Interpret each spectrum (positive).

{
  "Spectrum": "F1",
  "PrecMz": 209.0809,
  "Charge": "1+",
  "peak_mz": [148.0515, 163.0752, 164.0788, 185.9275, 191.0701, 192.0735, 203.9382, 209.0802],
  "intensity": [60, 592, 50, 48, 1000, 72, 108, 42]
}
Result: Putatively 3,4-Dimethoxycinnamic acid (C11H12O4, [M+H]+): COc1cc(C=CC(=O)O)ccc1OC. Class: Cinnamic acids and derivatives. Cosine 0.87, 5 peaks. Retention 1.7 min.
Peaks:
- 163.0752 C10H11O2+ loss of CH2O2
- 191.0701 C11H11O3+ loss of H2O
- 209.0802 C11H13O4+ (precursor)

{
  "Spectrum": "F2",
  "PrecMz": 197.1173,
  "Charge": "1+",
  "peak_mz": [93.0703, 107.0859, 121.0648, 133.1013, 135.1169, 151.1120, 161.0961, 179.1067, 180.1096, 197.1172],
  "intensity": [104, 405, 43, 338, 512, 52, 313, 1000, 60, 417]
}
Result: [M+H]+ of Loliolide (C11H16O3); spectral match. CC1(C)CC(O)CC2(C)OC(=O)C=C12. Compound class: Organoheterocyclic compounds > Benzofurans. Retention 2.3 min.
Peaks:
- 93.0703 C7H9+ loss of C4H8O3
- 107.0859 C8H11+ loss of C3H6O3
- 121.0648 C8H9O+ loss of C3H8O2
- 133.1013 C10H13+ loss of CH2O2 + H2O
- 135.1169 C10H15+ loss of CH2O3
- 151.1120 C10H15O+ loss of CH2O2
- 161.0961 C11H13O+ loss of 2 H2O
- 179.1067 C11H15O2+ loss of H2O
- 197.1172 C11H17O3+ (precursor)

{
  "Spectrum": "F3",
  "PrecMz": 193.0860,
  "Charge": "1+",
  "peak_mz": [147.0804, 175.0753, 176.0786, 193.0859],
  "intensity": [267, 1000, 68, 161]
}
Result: 5-Methylmellein, C11H12O3, [M+H]+, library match (level 2). SMILES C1(C)Cc2c(C)ccc(O)c2C(=O)O1. Class: Benzopyrans. Retention 2.6 min.
Peaks:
- 147.0804 C10H11O+ loss of CH2O2
- 175.0753 C11H11O2+ loss of H2O
- 193.0859 C11H13O3+ (precursor)

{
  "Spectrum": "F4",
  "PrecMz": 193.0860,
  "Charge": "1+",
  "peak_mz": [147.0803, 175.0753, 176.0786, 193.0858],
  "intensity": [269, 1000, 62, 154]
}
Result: 5-Methylmellein, C11H12O3, [M+H]+, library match (level 2). SMILES Cc1ccc(O)c2c1CC(C)OC2=O No standard was run, so an isomer is possible. (Organoheterocyclic compounds / Benzopyrans). Retention 2.7 min.
Peaks:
- 147.0803 C10H11O+ loss of CH2O2
- 175.0753 C11H11O2+ loss of H2O
- 193.0858 C11H13O3+ (precursor)

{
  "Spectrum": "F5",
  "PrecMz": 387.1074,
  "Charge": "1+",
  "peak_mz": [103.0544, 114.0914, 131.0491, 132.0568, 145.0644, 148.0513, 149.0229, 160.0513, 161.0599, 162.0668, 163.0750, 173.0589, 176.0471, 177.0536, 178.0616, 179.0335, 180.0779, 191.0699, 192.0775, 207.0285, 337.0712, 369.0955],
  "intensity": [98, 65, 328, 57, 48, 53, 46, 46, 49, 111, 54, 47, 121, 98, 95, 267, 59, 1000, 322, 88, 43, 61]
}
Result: [M+H]+ of C20H18O8. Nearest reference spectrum Moluccanin, c1c2c(cc3oc(=O)ccc13)OC(c1cc(OC)c(O)c(OC)c1)C(CO)O2; the fit is partial, so an isomer is as likely. Compound class: Lignans, neolignans and related compounds > Coumarinolignans. Retention 2.8 min.
Peaks:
- 103.0544 C8H7+
- 131.0491 C9H7O+
- 149.0229 C8H5O3+
- 161.0599 C10H9O2+
- 176.0471 C10H8O3+•
- 179.0335 C9H7O4+
- 191.0699 C11H11O3+ loss of C9H8O5
- 192.0775 C11H12O3+•
- 369.0955 C20H17O7+ loss of H2O

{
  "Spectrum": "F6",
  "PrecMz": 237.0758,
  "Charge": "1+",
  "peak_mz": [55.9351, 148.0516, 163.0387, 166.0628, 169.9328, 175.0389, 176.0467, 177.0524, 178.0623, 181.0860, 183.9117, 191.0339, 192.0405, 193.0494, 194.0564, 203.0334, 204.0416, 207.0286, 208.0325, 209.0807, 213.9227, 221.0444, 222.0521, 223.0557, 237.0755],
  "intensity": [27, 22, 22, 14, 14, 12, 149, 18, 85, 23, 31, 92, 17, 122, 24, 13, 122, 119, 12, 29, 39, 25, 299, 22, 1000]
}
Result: Neutral formula C12H12O5 ([M+H]+); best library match 6,7,8-trimethoxychromen-2-one, SMILES COc1cc2ccc(=O)oc2c(OC)c1OC. Class: Phenylpropanoids and polyketides / Coumarins and derivatives. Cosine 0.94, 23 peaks. Retention 2.9 min.
Peaks:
- 163.0387 C9H7O3+ loss of C3H6O2
- 175.0389 C10H7O3+ loss of C2H6O2
- 176.0467 C10H8O3+•
- 178.0623 C10H10O3+•
- 181.0860 C10H13O3+ loss of C2O2
- 191.0339 C10H7O4+ loss of C2H6O
- 193.0494 C10H9O4+ loss of C2H4O
- 203.0334 C11H7O4+ loss of CH6O
- 204.0416 C11H8O4+•
- 207.0286 C10H7O5+ loss of C2H6
- 209.0807 C11H13O4+ loss of CO
- 221.0444 C11H9O5+ loss of CH4
- 222.0521 C11H10O5+•
- 237.0755 C12H13O5+ (precursor)

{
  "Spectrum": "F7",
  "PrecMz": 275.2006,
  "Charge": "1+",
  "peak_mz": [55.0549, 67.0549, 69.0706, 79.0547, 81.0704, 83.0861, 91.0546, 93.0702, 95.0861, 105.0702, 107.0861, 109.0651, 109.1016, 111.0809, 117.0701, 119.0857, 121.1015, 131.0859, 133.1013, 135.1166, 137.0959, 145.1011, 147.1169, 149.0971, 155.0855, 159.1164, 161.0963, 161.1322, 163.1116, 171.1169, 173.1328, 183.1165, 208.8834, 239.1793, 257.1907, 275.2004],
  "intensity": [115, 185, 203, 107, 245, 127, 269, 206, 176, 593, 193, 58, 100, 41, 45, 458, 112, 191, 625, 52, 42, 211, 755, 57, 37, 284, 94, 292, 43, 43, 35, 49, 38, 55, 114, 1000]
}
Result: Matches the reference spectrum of FA 18:4;O: C18H28O3, ion [M+H-H2O]+. Only the carbons, unsaturation and extra oxygens of the chain are known. Class: fatty acid. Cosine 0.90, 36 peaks. Retention 2.9 min.
Peaks:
- 55.0549 C4H7+
- 67.0549 C5H7+
- 69.0706 C5H9+
- 79.0547 C6H7+ loss of C12H20O2
- 81.0704 C6H9+ loss of C12H18O2
- 83.0861 C6H11+ loss of C12H16O2
- 91.0546 C7H7+ loss of C11H20O2
- 93.0702 C7H9+ loss of C11H18O2
- 95.0861 C7H11+ loss of C11H16O2
- 105.0702 C8H9+ loss of C10H18O2
- 107.0861 C8H11+ loss of C10H16O2
- 109.0651 C7H9O+ loss of C11H18O
- 109.1016 C8H13+ loss of C10H14O2
- 117.0701 C9H9+ loss of C9H18O2
- 119.0857 C9H11+ loss of C9H16O2
- 131.0859 C10H11+ loss of C8H16O2
- 133.1013 C10H13+ loss of C8H14O2
- 135.1166 C10H15+ loss of C8H12O2
- 137.0959 C9H13O+ loss of C9H14O
- 145.1011 C11H13+ loss of C7H14O2
- 147.1169 C11H15+ loss of C7H12O2
- 149.0971 C10H13O+ loss of C8H14O
- 159.1164 C12H15+ loss of C6H12O2
- 161.1322 C12H17+ loss of C6H10O2
- 163.1116 C11H15O+ loss of C7H12O
- 171.1169 C13H15+ loss of C5H12O2
- 173.1328 C13H17+ loss of C5H10O2
- 257.1907 C18H25O+ loss of H2O
- 275.2004 C18H27O2+ (precursor)

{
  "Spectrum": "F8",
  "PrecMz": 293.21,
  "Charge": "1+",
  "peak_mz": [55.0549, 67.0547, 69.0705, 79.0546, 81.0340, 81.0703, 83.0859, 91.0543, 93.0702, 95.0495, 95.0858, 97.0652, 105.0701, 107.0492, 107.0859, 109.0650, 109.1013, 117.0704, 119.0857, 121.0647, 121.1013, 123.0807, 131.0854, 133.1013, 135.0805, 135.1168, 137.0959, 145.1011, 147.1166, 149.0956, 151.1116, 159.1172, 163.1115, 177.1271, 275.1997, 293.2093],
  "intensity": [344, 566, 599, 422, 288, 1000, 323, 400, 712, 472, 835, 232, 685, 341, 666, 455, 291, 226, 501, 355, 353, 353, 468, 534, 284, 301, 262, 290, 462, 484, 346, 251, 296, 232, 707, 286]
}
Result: C18H30O4, seen as [M+H-H2O]+: FA 18:3;O2. Class: fatty acid. Retention 3.0 min.
Peaks:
- 55.0549 C4H7+
- 67.0547 C5H7+
- 69.0705 C5H9+
- 79.0546 C6H7+
- 81.0340 C5H5O+
- 81.0703 C6H9+
- 83.0859 C6H11+
- 91.0543 C7H7+
- 93.0702 C7H9+
- 95.0495 C6H7O+ loss of C12H22O2
- 95.0858 C7H11+ loss of C11H18O3
- 97.0652 C6H9O+ loss of C12H20O2
- 105.0701 C8H9+ loss of C10H20O3
- 107.0492 C7H7O+ loss of C11H22O2
- 107.0859 C8H11+ loss of C10H18O3
- 109.0650 C7H9O+ loss of C11H20O2
- 109.1013 C8H13+ loss of C10H16O3
- 117.0704 C9H9+ loss of C9H20O3
- 119.0857 C9H11+ loss of C9H18O3
- 121.0647 C8H9O+ loss of C10H20O2
- 123.0807 C8H11O+ loss of C10H18O2
- 131.0854 C10H11+ loss of C8H18O3
- 133.1013 C10H13+ loss of C8H16O3
- 135.0805 C9H11O+ loss of C9H18O2
- 135.1168 C10H15+ loss of C8H14O3
- 137.0959 C9H13O+ loss of C9H16O2
- 145.1011 C11H13+ loss of C7H16O3
- 147.1166 C11H15+ loss of C7H14O3
- 149.0956 C10H13O+ loss of C8H16O2
- 151.1116 C10H15O+ loss of C8H14O2
- 159.1172 C12H15+ loss of C6H14O3
- 163.1115 C11H15O+ loss of C7H14O2
- 177.1271 C12H17O+ loss of C6H12O2
- 275.1997 C18H27O2+ loss of H2O
- 293.2093 C18H29O3+ (precursor)

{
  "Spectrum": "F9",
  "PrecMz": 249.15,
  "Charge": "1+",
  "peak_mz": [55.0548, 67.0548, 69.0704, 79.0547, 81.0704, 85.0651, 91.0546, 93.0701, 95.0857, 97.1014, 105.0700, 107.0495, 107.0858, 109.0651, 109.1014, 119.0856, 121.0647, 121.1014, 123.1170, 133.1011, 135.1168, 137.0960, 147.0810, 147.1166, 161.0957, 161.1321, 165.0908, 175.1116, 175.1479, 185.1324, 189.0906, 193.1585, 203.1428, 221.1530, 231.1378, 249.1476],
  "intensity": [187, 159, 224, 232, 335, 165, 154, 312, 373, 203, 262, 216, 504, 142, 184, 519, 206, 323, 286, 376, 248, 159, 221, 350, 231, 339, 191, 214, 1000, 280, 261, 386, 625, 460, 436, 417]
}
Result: Formula C15H20O3, ion [M+H]+. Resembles 1,2-Dihydro-alpha-santonin (C1CC2C(C)C(=O)OC2C2=C(C)C(=O)CCC12C) but not peak for peak; possibly an isomer. Compound class: Lipids and lipid-like molecules > Prenol lipids. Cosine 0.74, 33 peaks. Retention 3.0 min.
Peaks:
- 69.0704 C5H9+ loss of C10H12O3
- 81.0704 C6H9+ loss of C9H12O3
- 91.0546 C7H7+ loss of C8H14O3
- 93.0701 C7H9+ loss of C8H12O3
- 95.0857 C7H11+ loss of C8H10O3
- 105.0700 C8H9+ loss of C7H12O3
- 107.0858 C8H11+ loss of C7H10O3
- 109.0651 C7H9O+ loss of C8H12O2
- 109.1014 C8H13+ loss of C7H8O3
- 119.0856 C9H11+ loss of C6H10O3
- 121.0647 C8H9O+ loss of C7H12O2
- 133.1011 C10H13+ loss of C5H8O3
- 135.1168 C10H15+ loss of C5H6O3
- 137.0960 C9H13O+ loss of C6H8O2
- 147.0810 C10H11O+ loss of C5H10O2
- 147.1166 C11H15+ loss of C4H6O3
- 161.0957 C11H13O+ loss of C4H8O2
- 161.1321 C12H17+ loss of C3H4O3
- 165.0908 C10H13O2+ loss of C5H8O
- 175.1116 C12H15O+ loss of C3H6O2
- 175.1479 C13H19+ loss of C2H2O3
- 185.1324 C14H17+ loss of CH2O2 + H2O
- 193.1585 C13H21O+ loss of C2O2
- 203.1428 C14H19O+ loss of CH2O2
- 221.1530 C14H21O2+ loss of CO
- 231.1378 C15H19O2+ loss of H2O
- 249.1476 C15H21O3+ (precursor)

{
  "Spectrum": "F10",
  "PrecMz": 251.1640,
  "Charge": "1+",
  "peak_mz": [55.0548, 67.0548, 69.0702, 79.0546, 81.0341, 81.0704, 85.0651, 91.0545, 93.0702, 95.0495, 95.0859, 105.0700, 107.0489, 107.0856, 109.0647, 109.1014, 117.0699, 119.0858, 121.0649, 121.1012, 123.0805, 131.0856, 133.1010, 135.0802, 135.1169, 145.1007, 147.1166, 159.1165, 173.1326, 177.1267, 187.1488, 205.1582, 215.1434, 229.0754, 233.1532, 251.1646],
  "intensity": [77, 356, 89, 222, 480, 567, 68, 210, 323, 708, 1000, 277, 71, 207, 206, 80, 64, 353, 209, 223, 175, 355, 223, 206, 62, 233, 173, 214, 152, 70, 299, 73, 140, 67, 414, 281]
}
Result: C15H22O3, [M+H]+: C=C(C(=O)O)C1CCC2(C)CCCC(=C)C2C1O or an isomer (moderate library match). Class: Prenol lipids. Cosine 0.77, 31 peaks. Retention 3.1 min.
Peaks:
- 55.0548 C4H7+ loss of C11H16O3
- 67.0548 C5H7+ loss of C10H16O3
- 69.0702 C5H9+ loss of C10H14O3
- 79.0546 C6H7+ loss of C9H16O3
- 81.0341 C5H5O+ loss of C10H18O2
- 81.0704 C6H9+ loss of C9H14O3
- 91.0545 C7H7+ loss of C8H16O3
- 93.0702 C7H9+ loss of C8H14O3
- 95.0495 C6H7O+ loss of C9H16O2
- 95.0859 C7H11+ loss of C8H12O3
- 105.0700 C8H9+ loss of C7H14O3
- 107.0856 C8H11+ loss of C7H12O3
- 109.0647 C7H9O+ loss of C8H14O2
- 109.1014 C8H13+ loss of C7H10O3
- 117.0699 C9H9+ loss of C6H14O3
- 119.0858 C9H11+ loss of C6H12O3
- 121.0649 C8H9O+ loss of C7H14O2
- 123.0805 C8H11O+ loss of C7H12O2
- 131.0856 C10H11+ loss of C5H12O3
- 133.1010 C10H13+ loss of C5H10O3
- 135.0802 C9H11O+ loss of C6H12O2
- 145.1007 C11H13+ loss of C4H10O3
- 147.1166 C11H15+ loss of C4H8O3
- 159.1165 C12H15+ loss of C3H8O3
- 187.1488 C14H19+ loss of CH2O2 + H2O
- 251.1646 C15H23O3+ (precursor)

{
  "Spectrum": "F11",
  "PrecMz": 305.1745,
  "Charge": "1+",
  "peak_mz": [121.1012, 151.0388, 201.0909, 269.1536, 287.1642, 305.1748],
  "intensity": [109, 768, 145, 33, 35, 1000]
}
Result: [M+H]+ of C18H24O4. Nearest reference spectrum 2,6-dihydroxy-7-methoxy-1,1,4a-trimethyl-3,4,10,10a-tetrahydro-2H-phenanthren-9-one, O=C1CC2C(C)(CCC(O)C2(C)C)c2cc(O)c(OC)cc21; the fit is partial, so an isomer is as likely. Compound class: Prenol lipids. Retention 3.2 min.
Peaks:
- 151.0388 C8H7O3+ loss of C10H18O
- 201.0909 C13H13O2+ loss of C5H12O2
- 269.1536 C18H21O2+ loss of 2 H2O
- 305.1748 C18H25O4+ (precursor)

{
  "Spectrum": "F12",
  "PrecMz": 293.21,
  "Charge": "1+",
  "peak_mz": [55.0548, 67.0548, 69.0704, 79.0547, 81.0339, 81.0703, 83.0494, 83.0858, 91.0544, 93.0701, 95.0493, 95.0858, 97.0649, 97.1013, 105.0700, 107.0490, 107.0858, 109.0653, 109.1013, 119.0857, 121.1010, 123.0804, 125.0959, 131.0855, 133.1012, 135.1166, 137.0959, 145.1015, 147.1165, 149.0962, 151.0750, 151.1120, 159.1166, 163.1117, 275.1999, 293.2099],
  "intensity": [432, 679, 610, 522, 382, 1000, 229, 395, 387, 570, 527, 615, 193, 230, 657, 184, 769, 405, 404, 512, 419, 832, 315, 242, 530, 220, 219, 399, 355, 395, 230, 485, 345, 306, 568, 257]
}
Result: Lipid FA 18:3;O2 (C18H30O4, [M+H-H2O]+), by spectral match. (fatty acid). Retention 3.3 min.
Peaks:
- 55.0548 C4H7+
- 67.0548 C5H7+
- 69.0704 C5H9+
- 79.0547 C6H7+
- 81.0339 C5H5O+
- 81.0703 C6H9+
- 83.0494 C5H7O+
- 83.0858 C6H11+
- 91.0544 C7H7+
- 93.0701 C7H9+
- 95.0493 C6H7O+ loss of C12H22O2
- 95.0858 C7H11+ loss of C11H18O3
- 97.0649 C6H9O+ loss of C12H20O2
- 97.1013 C7H13+ loss of C11H16O3
- 105.0700 C8H9+ loss of C10H20O3
- 107.0490 C7H7O+ loss of C11H22O2
- 107.0858 C8H11+ loss of C10H18O3
- 109.0653 C7H9O+ loss of C11H20O2
- 109.1013 C8H13+ loss of C10H16O3
- 119.0857 C9H11+ loss of C9H18O3
- 123.0804 C8H11O+ loss of C10H18O2
- 125.0959 C8H13O+ loss of C10H16O2
- 131.0855 C10H11+ loss of C8H18O3
- 133.1012 C10H13+ loss of C8H16O3
- 135.1166 C10H15+ loss of C8H14O3
- 137.0959 C9H13O+ loss of C9H16O2
- 145.1015 C11H13+ loss of C7H16O3
- 147.1165 C11H15+ loss of C7H14O3
- 149.0962 C10H13O+ loss of C8H16O2
- 151.1120 C10H15O+ loss of C8H14O2
- 159.1166 C12H15+ loss of C6H14O3
- 163.1117 C11H15O+ loss of C7H14O2
- 275.1999 C18H27O2+ loss of H2O
- 293.2099 C18H29O3+ (precursor)

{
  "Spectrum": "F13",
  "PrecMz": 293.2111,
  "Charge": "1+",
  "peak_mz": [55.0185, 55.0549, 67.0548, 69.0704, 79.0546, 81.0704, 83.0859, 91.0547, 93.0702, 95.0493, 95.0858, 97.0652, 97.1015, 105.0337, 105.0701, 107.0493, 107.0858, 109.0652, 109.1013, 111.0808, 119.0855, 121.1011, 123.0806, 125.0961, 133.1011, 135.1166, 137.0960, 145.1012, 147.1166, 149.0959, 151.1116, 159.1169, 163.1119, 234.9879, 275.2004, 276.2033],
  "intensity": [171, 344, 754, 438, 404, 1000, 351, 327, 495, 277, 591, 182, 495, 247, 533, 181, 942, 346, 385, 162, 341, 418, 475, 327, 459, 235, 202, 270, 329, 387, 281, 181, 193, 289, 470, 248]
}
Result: Lipid FA 18:3;O2 (C18H30O4, [M+H-H2O]+), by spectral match. Belongs to fatty acid. Retention 3.3 min.
Peaks:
- 55.0185 C3H3O+
- 55.0549 C4H7+
- 67.0548 C5H7+
- 69.0704 C5H9+
- 79.0546 C6H7+
- 81.0704 C6H9+
- 83.0859 C6H11+
- 91.0547 C7H7+
- 93.0702 C7H9+
- 95.0493 C6H7O+ loss of C12H22O2
- 95.0858 C7H11+ loss of C11H18O3
- 97.0652 C6H9O+ loss of C12H20O2
- 97.1015 C7H13+ loss of C11H16O3
- 105.0701 C8H9+ loss of C10H20O3
- 107.0493 C7H7O+ loss of C11H22O2
- 107.0858 C8H11+ loss of C10H18O3
- 109.0652 C7H9O+ loss of C11H20O2
- 109.1013 C8H13+ loss of C10H16O3
- 111.0808 C7H11O+ loss of C11H18O2
- 119.0855 C9H11+ loss of C9H18O3
- 123.0806 C8H11O+ loss of C10H18O2
- 125.0961 C8H13O+ loss of C10H16O2
- 133.1011 C10H13+ loss of C8H16O3
- 135.1166 C10H15+ loss of C8H14O3
- 137.0960 C9H13O+ loss of C9H16O2
- 145.1012 C11H13+ loss of C7H16O3
- 147.1166 C11H15+ loss of C7H14O3
- 149.0959 C10H13O+ loss of C8H16O2
- 151.1116 C10H15O+ loss of C8H14O2
- 159.1169 C12H15+ loss of C6H14O3
- 163.1119 C11H15O+ loss of C7H14O2
- 275.2004 C18H27O2+ loss of H2O

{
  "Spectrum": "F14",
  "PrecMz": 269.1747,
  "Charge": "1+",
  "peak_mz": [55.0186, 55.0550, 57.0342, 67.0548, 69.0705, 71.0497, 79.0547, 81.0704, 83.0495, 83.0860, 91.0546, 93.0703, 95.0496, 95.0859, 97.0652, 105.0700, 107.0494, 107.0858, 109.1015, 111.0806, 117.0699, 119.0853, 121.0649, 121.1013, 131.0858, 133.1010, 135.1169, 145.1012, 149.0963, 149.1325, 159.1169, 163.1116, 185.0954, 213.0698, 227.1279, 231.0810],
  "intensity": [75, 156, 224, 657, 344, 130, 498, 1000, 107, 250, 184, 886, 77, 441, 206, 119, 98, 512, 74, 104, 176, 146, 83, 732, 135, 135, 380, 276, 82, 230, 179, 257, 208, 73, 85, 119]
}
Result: Level 3: C15H24O4 | [M+H]+ | 3-[4-methyl-1-(2-methylpropanoyl)-3-oxocyclohexyl]butanoic acid or isomer | C(=O)(O)CC(C)C1(C(=O)C(C)C)CCC(C)C(=O)C1. Class: Prenol lipids. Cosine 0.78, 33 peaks. Retention 3.3 min.
Peaks:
- 55.0186 C3H3O+
- 55.0550 C4H7+
- 67.0548 C5H7+
- 69.0705 C5H9+
- 71.0497 C4H7O+ loss of C11H18O3
- 79.0547 C6H7+ loss of C9H18O4
- 81.0704 C6H9+ loss of C9H16O4
- 83.0860 C6H11+ loss of C9H14O4
- 91.0546 C7H7+ loss of C8H18O4
- 93.0703 C7H9+ loss of C8H16O4
- 95.0496 C6H7O+ loss of C9H18O3
- 95.0859 C7H11+ loss of C8H14O4
- 97.0652 C6H9O+ loss of C9H16O3
- 105.0700 C8H9+ loss of C7H16O4
- 107.0858 C8H11+ loss of C7H14O4
- 109.1015 C8H13+ loss of C7H12O4
- 111.0806 C7H11O+ loss of C8H14O3
- 117.0699 C9H9+ loss of C6H16O4
- 119.0853 C9H11+ loss of C6H14O4
- 121.0649 C8H9O+ loss of C7H16O3
- 131.0858 C10H11+ loss of C5H14O4
- 133.1010 C10H13+ loss of C5H12O4
- 135.1169 C10H15+ loss of C5H10O4
- 145.1012 C11H13+ loss of C4H12O4
- 149.0963 C10H13O+ loss of C5H12O3
- 149.1325 C11H17+ loss of C4H8O4
- 163.1116 C11H15O+ loss of C4H10O3

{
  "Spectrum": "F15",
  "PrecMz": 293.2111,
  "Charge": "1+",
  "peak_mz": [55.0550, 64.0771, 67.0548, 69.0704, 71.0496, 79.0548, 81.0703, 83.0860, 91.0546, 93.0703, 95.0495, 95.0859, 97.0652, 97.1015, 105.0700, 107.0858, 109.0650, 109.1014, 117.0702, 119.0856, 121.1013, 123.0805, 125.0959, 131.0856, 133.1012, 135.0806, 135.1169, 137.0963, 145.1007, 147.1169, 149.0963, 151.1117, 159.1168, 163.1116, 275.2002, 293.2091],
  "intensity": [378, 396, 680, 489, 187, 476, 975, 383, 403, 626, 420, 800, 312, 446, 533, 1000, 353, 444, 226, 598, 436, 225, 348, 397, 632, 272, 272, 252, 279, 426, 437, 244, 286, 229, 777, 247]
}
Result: Lipid FA 18:2;O3 (C18H32O5, [M+H-2H2O]+), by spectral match. Compound class: fatty acid. Retention 3.3 min.
Peaks:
- 55.0550 C4H7+
- 67.0548 C5H7+
- 69.0704 C5H9+
- 79.0548 C6H7+
- 81.0703 C6H9+
- 83.0860 C6H11+
- 91.0546 C7H7+
- 93.0703 C7H9+
- 95.0495 C6H7O+ loss of C12H22O2
- 95.0859 C7H11+ loss of C11H18O3
- 97.0652 C6H9O+ loss of C12H20O2
- 97.1015 C7H13+ loss of C11H16O3
- 105.0700 C8H9+ loss of C10H20O3
- 107.0858 C8H11+ loss of C10H18O3
- 109.0650 C7H9O+ loss of C11H20O2
- 109.1014 C8H13+ loss of C10H16O3
- 117.0702 C9H9+ loss of C9H20O3
- 119.0856 C9H11+ loss of C9H18O3
- 123.0805 C8H11O+ loss of C10H18O2
- 125.0959 C8H13O+ loss of C10H16O2
- 131.0856 C10H11+ loss of C8H18O3
- 133.1012 C10H13+ loss of C8H16O3
- 135.0806 C9H11O+ loss of C9H18O2
- 135.1169 C10H15+ loss of C8H14O3
- 137.0963 C9H13O+ loss of C9H16O2
- 145.1007 C11H13+ loss of C7H16O3
- 147.1169 C11H15+ loss of C7H14O3
- 149.0963 C10H13O+ loss of C8H16O2
- 151.1117 C10H15O+ loss of C8H14O2
- 159.1168 C12H15+ loss of C6H14O3
- 163.1116 C11H15O+ loss of C7H14O2
- 275.2002 C18H27O2+ loss of H2O
- 293.2091 C18H29O3+ (precursor)

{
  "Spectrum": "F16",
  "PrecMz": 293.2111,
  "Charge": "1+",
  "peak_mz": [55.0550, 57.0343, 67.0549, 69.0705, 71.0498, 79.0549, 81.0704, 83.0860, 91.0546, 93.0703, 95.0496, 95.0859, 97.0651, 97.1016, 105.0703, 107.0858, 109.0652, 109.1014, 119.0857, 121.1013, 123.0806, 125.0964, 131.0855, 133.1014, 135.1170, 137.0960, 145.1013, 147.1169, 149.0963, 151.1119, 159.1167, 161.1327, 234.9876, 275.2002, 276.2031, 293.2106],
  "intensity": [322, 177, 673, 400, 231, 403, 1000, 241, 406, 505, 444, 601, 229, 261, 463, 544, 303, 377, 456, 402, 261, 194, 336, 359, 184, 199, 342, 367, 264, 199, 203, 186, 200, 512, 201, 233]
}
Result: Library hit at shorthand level: FA 18:3;O2 | C18H30O4 | [M+H-H2O]+. (fatty acid). Retention 3.4 min.
Peaks:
- 55.0550 C4H7+
- 57.0343 C3H5O+
- 67.0549 C5H7+
- 69.0705 C5H9+
- 71.0498 C4H7O+
- 79.0549 C6H7+
- 81.0704 C6H9+
- 83.0860 C6H11+
- 91.0546 C7H7+
- 93.0703 C7H9+
- 95.0496 C6H7O+ loss of C12H22O2
- 95.0859 C7H11+ loss of C11H18O3
- 97.0651 C6H9O+ loss of C12H20O2
- 97.1016 C7H13+ loss of C11H16O3
- 105.0703 C8H9+ loss of C10H20O3
- 107.0858 C8H11+ loss of C10H18O3
- 109.0652 C7H9O+ loss of C11H20O2
- 109.1014 C8H13+ loss of C10H16O3
- 119.0857 C9H11+ loss of C9H18O3
- 123.0806 C8H11O+ loss of C10H18O2
- 125.0964 C8H13O+ loss of C10H16O2
- 131.0855 C10H11+ loss of C8H18O3
- 133.1014 C10H13+ loss of C8H16O3
- 135.1170 C10H15+ loss of C8H14O3
- 137.0960 C9H13O+ loss of C9H16O2
- 145.1013 C11H13+ loss of C7H16O3
- 147.1169 C11H15+ loss of C7H14O3
- 149.0963 C10H13O+ loss of C8H16O2
- 151.1119 C10H15O+ loss of C8H14O2
- 159.1167 C12H15+ loss of C6H14O3
- 275.2002 C18H27O2+ loss of H2O
- 293.2106 C18H29O3+ (precursor)

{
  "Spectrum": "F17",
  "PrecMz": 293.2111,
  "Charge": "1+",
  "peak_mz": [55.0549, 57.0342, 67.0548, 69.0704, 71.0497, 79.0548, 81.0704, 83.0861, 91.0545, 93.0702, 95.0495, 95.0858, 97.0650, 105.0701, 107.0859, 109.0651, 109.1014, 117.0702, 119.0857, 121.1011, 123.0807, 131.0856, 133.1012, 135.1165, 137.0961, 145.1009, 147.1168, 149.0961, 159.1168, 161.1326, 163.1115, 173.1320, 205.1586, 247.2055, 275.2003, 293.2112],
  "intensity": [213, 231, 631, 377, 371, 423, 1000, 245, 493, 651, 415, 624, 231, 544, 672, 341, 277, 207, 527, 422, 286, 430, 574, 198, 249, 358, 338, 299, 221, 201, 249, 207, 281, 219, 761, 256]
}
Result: C18H32O5, seen as [M+H-2H2O]+: FA 18:2;O3. Only the carbons, unsaturation and extra oxygens of the chain are known. (fatty acid). Retention 3.4 min.
Peaks:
- 55.0549 C4H7+
- 67.0548 C5H7+
- 69.0704 C5H9+
- 79.0548 C6H7+
- 81.0704 C6H9+
- 83.0861 C6H11+
- 91.0545 C7H7+
- 93.0702 C7H9+
- 95.0495 C6H7O+ loss of C12H22O2
- 95.0858 C7H11+ loss of C11H18O3
- 97.0650 C6H9O+ loss of C12H20O2
- 105.0701 C8H9+ loss of C10H20O3
- 107.0859 C8H11+ loss of C10H18O3
- 109.0651 C7H9O+ loss of C11H20O2
- 109.1014 C8H13+ loss of C10H16O3
- 117.0702 C9H9+ loss of C9H20O3
- 119.0857 C9H11+ loss of C9H18O3
- 123.0807 C8H11O+ loss of C10H18O2
- 131.0856 C10H11+ loss of C8H18O3
- 133.1012 C10H13+ loss of C8H16O3
- 135.1165 C10H15+ loss of C8H14O3
- 137.0961 C9H13O+ loss of C9H16O2
- 145.1009 C11H13+ loss of C7H16O3
- 147.1168 C11H15+ loss of C7H14O3
- 149.0961 C10H13O+ loss of C8H16O2
- 159.1168 C12H15+ loss of C6H14O3
- 161.1326 C12H17+ loss of C6H12O3
- 163.1115 C11H15O+ loss of C7H14O2
- 173.1320 C13H17+ loss of C5H12O3
- 247.2055 C17H27O+ loss of CH2O2
- 275.2003 C18H27O2+ loss of H2O
- 293.2112 C18H29O3+ (precursor)

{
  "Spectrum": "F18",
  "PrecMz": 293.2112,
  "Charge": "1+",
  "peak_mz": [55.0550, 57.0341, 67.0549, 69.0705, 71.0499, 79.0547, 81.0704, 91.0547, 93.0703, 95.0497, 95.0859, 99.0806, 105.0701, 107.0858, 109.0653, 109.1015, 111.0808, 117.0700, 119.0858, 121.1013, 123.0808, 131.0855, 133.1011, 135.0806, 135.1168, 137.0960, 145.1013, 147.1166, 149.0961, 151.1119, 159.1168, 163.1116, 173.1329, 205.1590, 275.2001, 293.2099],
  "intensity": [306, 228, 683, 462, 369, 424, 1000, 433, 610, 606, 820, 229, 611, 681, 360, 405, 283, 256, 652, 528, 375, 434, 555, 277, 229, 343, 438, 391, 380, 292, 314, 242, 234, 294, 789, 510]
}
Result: [M+H-H2O]+ of FA 18:3;O2, C18H30O4; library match, given at the level the spectrum supports. Class: fatty acid. Retention 3.5 min.
Peaks:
- 55.0550 C4H7+
- 57.0341 C3H5O+
- 67.0549 C5H7+
- 69.0705 C5H9+
- 71.0499 C4H7O+
- 79.0547 C6H7+
- 81.0704 C6H9+
- 91.0547 C7H7+
- 93.0703 C7H9+
- 95.0497 C6H7O+ loss of C12H22O2
- 95.0859 C7H11+ loss of C11H18O3
- 105.0701 C8H9+ loss of C10H20O3
- 107.0858 C8H11+ loss of C10H18O3
- 109.0653 C7H9O+ loss of C11H20O2
- 109.1015 C8H13+ loss of C10H16O3
- 111.0808 C7H11O+ loss of C11H18O2
- 117.0700 C9H9+ loss of C9H20O3
- 119.0858 C9H11+ loss of C9H18O3
- 123.0808 C8H11O+ loss of C10H18O2
- 131.0855 C10H11+ loss of C8H18O3
- 133.1011 C10H13+ loss of C8H16O3
- 135.0806 C9H11O+ loss of C9H18O2
- 135.1168 C10H15+ loss of C8H14O3
- 137.0960 C9H13O+ loss of C9H16O2
- 145.1013 C11H13+ loss of C7H16O3
- 147.1166 C11H15+ loss of C7H14O3
- 149.0961 C10H13O+ loss of C8H16O2
- 151.1119 C10H15O+ loss of C8H14O2
- 159.1168 C12H15+ loss of C6H14O3
- 163.1116 C11H15O+ loss of C7H14O2
- 275.2001 C18H27O2+ loss of H2O
- 293.2099 C18H29O3+ (precursor)

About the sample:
Organism or sample type: Euphorbiaceae
Instrument: Q-Exactive Plus
Preparation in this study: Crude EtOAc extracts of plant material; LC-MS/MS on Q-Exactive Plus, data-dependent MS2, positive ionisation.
Method: Q-Exactive Plus, ddMS2, positive mode
Extract: ethyl acetate
Setting: New Caledonia
Material: plant crude extract
Dataset: New Caledonian Euphorbiaceae part2
Accession: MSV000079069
